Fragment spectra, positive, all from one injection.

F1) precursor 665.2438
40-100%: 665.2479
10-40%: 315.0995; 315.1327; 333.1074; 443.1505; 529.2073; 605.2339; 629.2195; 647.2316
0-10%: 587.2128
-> Formula C32H39F2N2O9P ([M+H]+), rings plus double bonds: 14. No structure assigned. Eluted at 0.4 min.
Peak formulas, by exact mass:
629.2195: C32H37FNO9P+•
647.2316: C32H38F2N2O8P+
665.2479: C32H40F2N2O9P+ precursor

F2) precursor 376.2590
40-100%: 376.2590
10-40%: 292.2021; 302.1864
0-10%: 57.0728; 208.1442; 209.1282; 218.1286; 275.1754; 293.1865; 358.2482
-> Composition C21H34N3O3+; not identified further. (p = 0.94). Eluted at 0.6 min.
Peak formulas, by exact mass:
208.1442: C11H18N3O+
209.1282: C11H17N2O2+
218.1286: C12H16N3O+
275.1754: C16H23N2O2+
292.2021: C16H26N3O2+
293.1865: C16H25N2O3+
302.1864: C17H24N3O2+
358.2482: C21H32N3O2+
376.2590: C21H34N3O3+ precursor

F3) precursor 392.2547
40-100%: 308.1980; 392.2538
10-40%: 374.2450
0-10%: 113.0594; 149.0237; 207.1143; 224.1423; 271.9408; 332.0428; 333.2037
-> Likely formula C21H33N3O4 ([M+H]+, ion C21H34N3O4+). (p = 0.93). Eluted at 0.9 min.
Candidates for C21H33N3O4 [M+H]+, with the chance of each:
CC(C)(C)C(=O)Nc1cc(NC(=O)C(C)(C)C)c(O)c(NC(=O)C(C)(C)C)c1 (in silico): 0.12
not listed: 0.88
Peak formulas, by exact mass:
113.0594: C6H9O2+
149.0237: C8H5O3+
207.1143: C11H15N2O2+
224.1423: C13H20O3+•
308.1980: C16H26N3O3+
374.2450: C21H32N3O3+
392.2538: C21H34N3O4+ precursor

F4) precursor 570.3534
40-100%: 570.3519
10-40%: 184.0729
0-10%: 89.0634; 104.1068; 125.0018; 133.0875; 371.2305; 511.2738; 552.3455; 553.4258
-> Lipid: LPC 22:5 (C30H52NO7P, [M+H]+). The chain is known only by its carbons and double bonds. Eluted at 1.6 min.
Peak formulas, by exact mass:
104.1068: C5H14NO+
184.0729: C5H15NO4P+
552.3455: C30H51NO6P+
570.3519: C30H53NO7P+ precursor

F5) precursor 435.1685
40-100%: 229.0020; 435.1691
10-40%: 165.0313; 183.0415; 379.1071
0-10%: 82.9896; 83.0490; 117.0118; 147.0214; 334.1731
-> Likely formula C19H32O7P2 ([M+H]+, ion C19H33O7P2+). (p = 0.94). Eluted at 2.0 min.
Candidates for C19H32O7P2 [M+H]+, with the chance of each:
CC(C)(C)c1ccc(OP2OCC(CO)(COP(O)O)CO2)c(C(C)(C)C)c1 (in silico): 0.20
not listed: 0.80
Peak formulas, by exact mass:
82.9896: H4O3P+
83.0490: C5H7O+
147.0214: C5H8O3P+
165.0313: C5H10O4P+
229.0020: C5H11O6P2+
379.1071: C15H25O7P2+
435.1691: C19H33O7P2+ precursor

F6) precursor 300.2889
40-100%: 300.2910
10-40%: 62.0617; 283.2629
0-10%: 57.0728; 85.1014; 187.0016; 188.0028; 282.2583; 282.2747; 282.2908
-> [M+H]+ of NAE 16:0, C18H37NO2 (rule-based lipid annotation). The spectrum gives chain length, not branching or attachment site. Eluted at 2.4 min.
Peak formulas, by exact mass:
85.1014: C6H13+
283.2629: C18H35O2+
300.2910: C18H38NO2+ precursor

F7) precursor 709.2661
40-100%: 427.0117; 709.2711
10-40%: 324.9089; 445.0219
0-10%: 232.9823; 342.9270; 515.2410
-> Unknown. Eluted at 2.6 min.

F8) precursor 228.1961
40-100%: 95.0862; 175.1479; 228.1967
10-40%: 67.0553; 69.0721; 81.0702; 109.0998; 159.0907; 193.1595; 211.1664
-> Composition C13H26NO2+; not identified further. (p = 1.00). Eluted at 3.4 min.
Peak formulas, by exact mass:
67.0553: C5H7+
81.0702: C6H9+
95.0862: C7H11+
175.1479: C13H19+
193.1595: C13H21O+
228.1967: C13H26NO2+ precursor

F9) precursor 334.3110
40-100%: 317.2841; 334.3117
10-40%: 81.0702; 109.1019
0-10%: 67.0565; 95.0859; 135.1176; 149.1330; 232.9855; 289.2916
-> Composition C22H40NO+; not identified further. (p = 0.99). Eluted at 3.5 min.
Peak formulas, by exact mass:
81.0702: C6H9+
95.0859: C7H11+
109.1019: C8H13+
135.1176: C10H15+
149.1330: C11H17+
289.2916: C21H37+
317.2841: C22H37O+
334.3117: C22H40NO+ precursor

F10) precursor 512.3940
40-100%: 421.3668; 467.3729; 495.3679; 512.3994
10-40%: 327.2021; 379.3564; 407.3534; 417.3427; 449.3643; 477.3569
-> Likely formula C29H50O6 ([M+NH4]+, ion C29H54NO6+). (p = 0.87). Eluted at 4.0 min.
Peak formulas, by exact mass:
379.3564: C25H47O2+
407.3534: C26H47O3+
421.3668: C27H49O3+
449.3643: C28H49O4+
467.3729: C28H51O5+
477.3569: C29H49O5+
495.3679: C29H51O6+
512.3994: C29H54NO6+ precursor

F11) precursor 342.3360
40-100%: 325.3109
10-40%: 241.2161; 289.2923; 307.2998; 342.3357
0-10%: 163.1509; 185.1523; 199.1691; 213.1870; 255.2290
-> Composition C21H44NO2+; not identified further. (p = 0.97). Eluted at 4.2 min.
Peak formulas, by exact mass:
199.1691: C12H23O2+
213.1870: C13H25O2+
241.2161: C15H29O2+
307.2998: C21H39O+
325.3109: C21H41O2+
342.3357: C21H44NO2+ precursor

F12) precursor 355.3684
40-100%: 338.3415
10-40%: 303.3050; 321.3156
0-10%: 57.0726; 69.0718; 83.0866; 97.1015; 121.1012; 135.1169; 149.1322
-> Best ion formula, uncertain: C22H47N2O+. (p = 0.81). Eluted at 4.6 min.
Peak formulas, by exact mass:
83.0866: C6H11+
97.1015: C7H13+
135.1169: C10H15+
149.1322: C11H17+
338.3415: C22H44NO+

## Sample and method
Source: Homo sapiens
Sample metadata: material: fasted plasma; clinical group: bipolar disorder (type I); method: positive mode QTOF
Title: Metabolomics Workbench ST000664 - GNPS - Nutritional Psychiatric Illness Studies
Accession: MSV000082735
